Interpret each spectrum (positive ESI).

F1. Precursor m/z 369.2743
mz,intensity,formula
84.0808,6,C5H10N+
97.0648,17,C6H9O+
107.0855,4,C8H11+
113.0596,17,C6H9O2+
125.0596,100,C7H9O2+
126.0631,8,
223.1687,22,C14H23O2+
351.2632,8,C20H35N2O3+ loss of H2O
369.2740,72,precursor
Likely formula C20H36N2O4 ([M+H]+, ion C20H37N2O4+). Estimated probability 0.77. It comes off at 7.8 min.

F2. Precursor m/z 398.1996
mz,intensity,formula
83.0855,16,C6H11+
123.0438,24,C7H7O2+
167.1428,55,C11H19O+
178.0316,25,C9H8NOS+
192.0476,33,C10H10NOS+
224.0372,31,C10H10NO3S+
238.0528,42,C11H12NO3S+
304.1724,41,C18H26NOS+ loss of C2H6O4
350.1779,100,C19H28NO3S+ loss of CH4O2
351.1799,23,
362.1767,19,C20H28NO3S+ loss of 2 H2O
380.1886,91,C20H30NO4S+ loss of H2O
381.1899,23,
398.1992,33,precursor
Composition C20H32NO5S+; not identified further. Estimated probability 0.91. It comes off at 9.5 min.

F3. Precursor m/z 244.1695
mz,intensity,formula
120.0808,6,C8H10N+
154.0743,3,
159.0674,33,C10H9NO+•
160.0723,5,
172.0762,11,C11H10NO+ loss of C5H12
173.0833,10,C11H11NO+•
244.1693,100,precursor
Composition C16H22NO+; not identified further. Estimated probability 1.00. It comes off at 8.2 min.

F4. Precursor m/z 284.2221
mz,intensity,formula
79.0546,4,C6H7+
97.0650,28,C6H9O+
99.0444,4,C5H7O2+
113.0599,16,C6H9O2+
125.0598,100,C7H9O2+
126.0625,8,
184.0750,8,
223.1692,76,C14H23O2+ loss of C2H7NO
224.1725,12,
266.2127,5,
282.1854,9,
Ion formula probably C16H30NO3+. Estimated probability 0.50. It comes off at 9.2 min.

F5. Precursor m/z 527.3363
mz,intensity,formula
69.0701,6,C5H9+
83.0854,25,C6H11+
97.1014,16,C7H13+
167.1431,100,C11H19O+
168.1466,10,
343.1913,4,C21H27O4+
465.3352,4,C31H45O3+ loss of CH2O3
483.3477,15,C31H47O4+ loss of CO2
509.3260,22,C32H45O5+ loss of H2O
510.3300,7,
527.3372,38,precursor
Composition C32H47O6+; not identified further. Estimated probability 0.94. It comes off at 15.2 min.

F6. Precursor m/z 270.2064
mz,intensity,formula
69.0704,5,C5H9+
83.0859,13,C6H11+
97.1024,7,
103.0544,14,C8H7+
131.0491,22,C9H7O+
132.0528,7,
167.1431,40,C11H19O+
168.1466,7,
251.2003,17,
252.1957,100,C15H26NO2+ loss of H2O
253.1981,16,
270.2059,43,precursor
Likely formula C15H27NO3 ([M+H]+, ion C15H28NO3+). Estimated probability 0.71. It comes off at 8.6 min.

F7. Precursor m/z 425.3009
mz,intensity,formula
83.0493,11,C5H7O+
84.0812,44,C5H10N+
111.0442,82,C6H7O2+
121.0654,7,C8H9O+
130.0864,12,C6H12NO2+
153.0913,13,C9H13O2+
219.1747,8,C15H23O+
233.1909,6,C16H25O+
251.2008,43,C16H27O2+
252.2047,7,
279.1956,15,C17H27O3+
407.2904,38,C23H39N2O4+ loss of H2O
408.2940,8,
425.3011,100,precursor
Ion formula probably C23H41N2O5+. Estimated probability 0.66. It comes off at 8.6 min.

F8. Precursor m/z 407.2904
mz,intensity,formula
82.0653,16,C5H8N+
84.0809,56,C5H10N+
130.0861,10,C6H12NO2+
134.0961,4,C9H12N+
161.1072,15,C10H13N2+
162.0917,3,C10H12NO+
164.1074,3,C10H14NO+
167.1431,4,C11H19O+
179.1172,7,C10H15N2O+
278.2116,4,C17H28NO2+
344.2578,10,C22H34NO2+ loss of CH5NO2
361.2855,5,C22H37N2O2+ loss of CH2O2
389.2793,4,C23H37N2O3+ loss of H2O
407.2896,100,precursor
Likely formula C23H38N2O4 ([M+H]+, ion C23H39N2O4+). Estimated probability 0.71. It comes off at 8.3 min.

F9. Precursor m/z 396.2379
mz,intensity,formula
83.0859,28,C6H11+
102.0552,17,C4H8NO2+
140.0705,16,C7H10NO2+
167.1431,100,C11H19O+
174.0763,33,C7H12NO4+
186.0766,19,C8H12NO4+
196.0436,19,
202.0710,34,C8H12NO5+
279.1967,46,C20H25N+•
334.1835,27,
368.2443,60,C20H34NO5+ loss of CO
378.1736,32,
378.2290,24,C21H32NO5+ loss of H2O
396.2382,69,precursor
Composition C21H34NO6+; not identified further. Estimated probability 0.93. It comes off at 10.6 min.

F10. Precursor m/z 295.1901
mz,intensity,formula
81.0700,9,C6H9+
83.0127,37,C4H3O2+
83.0860,10,C6H11+
95.0854,11,C7H11+
97.0282,10,C5H5O2+
99.0074,18,C4H3O3+
113.0226,9,C5H5O3+
125.0232,69,C6H5O3+
127.0386,25,C6H7O3+
155.0337,15,C7H7O4+
167.1425,34,C11H19O+
277.1789,24,C17H25O3+ loss of H2O
279.1939,15,
295.1897,100,precursor
Composition C17H27O4+; not identified further. Estimated probability 0.99. It comes off at 10.7 min.

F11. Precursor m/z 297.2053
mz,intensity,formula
83.0129,6,C4H3O2+
83.0853,11,C6H11+
97.1010,7,C7H13+
125.0233,14,C6H5O3+
127.0387,7,C6H7O3+
167.1422,100,C11H19O+
168.1457,9,
173.0829,10,
181.0851,8,C10H13O3+
184.0761,7,
198.0909,8,
279.1944,34,C17H27O3+ loss of H2O
295.1885,20,
297.2046,7,precursor
Likely formula C17H28O4 ([M+H]+, ion C17H29O4+). Estimated probability 0.76. It comes off at 10.8 min.

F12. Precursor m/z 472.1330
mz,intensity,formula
362.0589,10,C14H7F3N7O2+
364.1075,8,
410.0981,12,
411.1042,15,
412.1075,8,C19H14F2N6O3+•
422.0939,8,C20H12F2N6O3+•
438.0931,16,C20H11F3N7O2+ loss of CH6O
439.0977,20,C20H12F3N7O2+•
440.1023,6,
454.1223,16,C21H15F3N7O2+ loss of H2O
455.1271,5,
472.1320,100,precursor
Level 4: C21H17F3N7O3+. It comes off at 8.6 min.

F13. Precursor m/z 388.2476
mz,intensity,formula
86.0959,10,C5H12N+
94.0649,12,C6H8N+
104.0490,13,C7H6N+
113.0230,10,C5H5O3+
132.0815,6,C9H10N+
132.1011,6,C6H14NO2+
150.0544,28,C8H8NO2+
150.0912,5,C9H12NO+
160.0751,91,C10H10NO+
161.0784,8,
178.0861,5,C10H12NO2+
188.0702,6,C11H10NO2+
206.0806,100,C11H12NO3+
207.0835,12,
Precursor ion composition C23H34NO4+; no structure assigned. It comes off at 13.4 min.

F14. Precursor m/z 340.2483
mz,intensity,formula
79.0549,4,C6H7+
97.0648,21,C6H9O+
113.0596,14,C6H9O2+
125.0597,100,C7H9O2+
126.0626,7,
223.1684,59,C14H23O2+
224.1725,7,
Composition C19H34NO4+; not identified further. Estimated probability 0.99. It comes off at 10.9 min.

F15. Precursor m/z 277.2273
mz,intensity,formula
121.0763,7,C7H9N2+
133.0760,9,C8H9N2+
134.0831,5,C8H10N2+•
135.0902,5,
147.0916,23,C9H11N2+
148.0984,9,
161.1070,7,C10H13N2+
162.1138,6,
165.1025,13,C9H13N2O+
166.1094,12,C9H14N2O+•
175.1223,6,C11H15N2+
192.1250,5,C11H16N2O+•
259.2159,8,C17H27N2+ loss of H2O
277.2273,100,precursor
Composition C17H29N2O+; not identified further. Estimated probability 0.92. It comes off at 8.2 min.

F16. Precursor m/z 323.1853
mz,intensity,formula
108.9923,47,
111.0445,11,C6H7O2+
136.9873,52,
153.0185,14,C7H5O4+
165.0184,26,C8H5O4+
167.1435,22,C11H19O+
183.0289,58,C8H7O5+
201.0400,18,
221.1538,20,C14H21O2+
249.1492,10,C15H21O3+ loss of C3H6O2
251.1648,10,C15H23O3+ loss of C3H4O2
305.1750,100,C18H25O4+ loss of H2O
306.1790,18,
323.1858,75,precursor
Likely formula C18H26O5 ([M+H]+, ion C18H27O5+). Estimated probability 0.97. It comes off at 8.7 min.
Possible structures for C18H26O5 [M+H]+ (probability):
  CCCCCCCC=C(C)C(=O)c1cc(C(=O)CCO)oc1O (in silico), p=11%
  something else, p=89%

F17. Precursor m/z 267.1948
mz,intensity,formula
83.0856,10,C6H11+
85.0284,7,C4H5O2+
97.1014,6,C7H13+
167.1425,100,C11H19O+
168.1457,12,
267.1949,13,precursor
Composition C16H27O3+; not identified further. Estimated probability 0.97. It comes off at 11.6 min.

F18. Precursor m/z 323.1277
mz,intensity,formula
231.0806,19,C17H11O+ loss of C3H8O3
247.0758,16,C17H11O2+ loss of C3H8O2
259.0750,24,C18H11O2+ loss of C2H8O2
260.0790,4,
275.0702,100,C18H11O3+ loss of C2H8O
276.0742,18,
293.0804,5,C18H13O4+ loss of C2H6
308.1040,79,C19H16O4+•
309.1080,17,
Likely formula C20H18O4 ([M+H]+, ion C20H19O4+). Likely class: Benzene and substituted derivatives. Estimated probability 1.00. It comes off at 9.4 min.
Possible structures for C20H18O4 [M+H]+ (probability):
  4''-Deoxyterphenyllin, COc1cc(-c2ccccc2)c(OC)c(O)c1-c1ccc(O)cc1, p=5%
  2,5-dimethoxy-3,6-diphenylbenzene-1,4-diol, COc1c(O)c(-c2ccccc2)c(OC)c(O)c1-c1ccccc1, p=5%
  4,6-dimethoxy-2,5-diphenylbenzene-1,3-diol, COc1c(O)c(-c2ccccc2)c(O)c(OC)c1-c1ccccc1, p=5%
  3-(4-hydroxyphenyl)-2,5-dimethoxy-6-phenylphenol, COc1cc(-c2ccc(O)cc2)c(OC)c(O)c1-c1ccccc1, p=5%
  something else, p=80%

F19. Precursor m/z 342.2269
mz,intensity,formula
79.0541,4,C6H7+
97.0651,17,C6H9O+
107.0491,9,C7H7O+
113.0596,13,C6H9O2+
125.0597,100,C7H9O2+
126.0629,7,
223.1686,78,C14H23O2+
224.1718,11,
324.2162,11,C18H30NO4+ loss of H2O
Composition C18H32NO5+; not identified further. Estimated probability 0.95. It comes off at 9.3 min.

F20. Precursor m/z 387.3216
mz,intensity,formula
70.0652,42,C4H8N+
97.0761,4,C5H9N2+
115.0863,100,C5H11N2O+
116.0702,30,C5H10NO2+
116.0892,5,
133.0969,5,C5H13N2O2+
351.2997,14,C21H39N2O2+ loss of 2 H2O
369.3102,37,C21H41N2O3+ loss of H2O
370.3125,9,
387.3205,81,precursor
Composition C21H43N2O4+; not identified further. Estimated probability 1.00. It comes off at 9.7 min.

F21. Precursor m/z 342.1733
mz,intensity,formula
95.0496,31,C6H7O+
95.0853,9,C7H11+
97.0285,11,C5H5O2+
119.0859,11,C9H11+
123.0440,100,C7H7O2+
132.0116,17,C4H6NO2S+
167.1434,15,C11H19O+
175.1485,19,C13H19+
184.0063,15,C7H6NO3S+
202.0170,27,C7H8NO4S+
203.1436,8,C14H19O+
221.1530,35,C14H21O2+
324.1632,9,C17H26NO3S+ loss of H2O
342.1730,81,precursor
Ion formula probably C17H28NO4S+. Estimated probability 0.82. It comes off at 10.3 min.

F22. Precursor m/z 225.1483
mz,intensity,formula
79.0539,2,C6H7+
81.0703,2,C6H9+
83.0138,4,
95.0495,3,C6H7O+
127.0393,2,C6H7O3+ loss of C7H14
140.0473,13,C7H8O3+•
225.1483,100,precursor
Likely formula C13H20O3 ([M+H]+, ion C13H21O3+). Estimated probability 0.99. It comes off at 9.0 min.
Possible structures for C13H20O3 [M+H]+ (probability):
  Violapyrone I, CCCCCCCc1cc(O)c(C)c(=O)o1, p=13%
  Violapyrone B, Cc1c(O)cc(CCCCC(C)C)oc1=O, p=8%
  something else, p=79%

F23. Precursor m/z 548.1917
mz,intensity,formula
99.0263,26,C5H7S+
104.0533,27,C4H10NS+
107.0494,75,C7H7O+
140.1072,38,C8H14NO+
158.1177,38,C8H16NO2+
176.1287,41,C8H18NO3+
186.1125,23,C9H16NO3+
212.1283,17,C11H18NO3+
214.0355,28,C9H12NOS2+
227.1391,38,C11H19N2O3+
277.1223,43,
373.0716,31,C15H21N2O3S3+
530.1805,66,C23H36N3O5S3+ loss of H2O
548.1908,100,precursor
Likely formula C23H37N3O6S3 ([M+H]+, ion C23H38N3O6S3+). Likely class: Peptidomimetics. Estimated probability 0.98. It comes off at 7.7 min.

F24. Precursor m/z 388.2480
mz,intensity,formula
97.0647,12,C6H9O+
113.0597,13,C6H9O2+
125.0595,100,C7H9O2+
126.0630,5,
223.1690,79,C14H23O2+
224.1721,12,
Ion formula probably C23H34NO4+. Estimated probability 0.79. It comes off at 11.7 min.

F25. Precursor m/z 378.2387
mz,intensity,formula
95.0606,4,C5H7N2+
97.0650,16,C6H9O+
110.0713,27,C5H8N3+
113.0601,13,C6H9O2+
125.0599,100,C7H9O2+
126.0634,6,
156.0766,31,C6H10N3O2+
223.1691,22,C14H23O2+
316.2385,15,C19H30N3O+ loss of CH2O3
360.2281,24,C20H30N3O3+ loss of H2O
361.2325,4,
378.2386,49,precursor
Likely formula C20H31N3O4 ([M+H]+, ion C20H32N3O4+). Likely class: Carboxylic acids and derivatives. Estimated probability 0.72. It comes off at 7.8 min.

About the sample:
Source: Burkholderia
Instrument: impact
Run details: medium: LB; strain: Burkholderia multivorans CF-1; extract: solid-phase extraction; time: 24 h
Data set: Burkholderia trimethoprim LB
MassIVE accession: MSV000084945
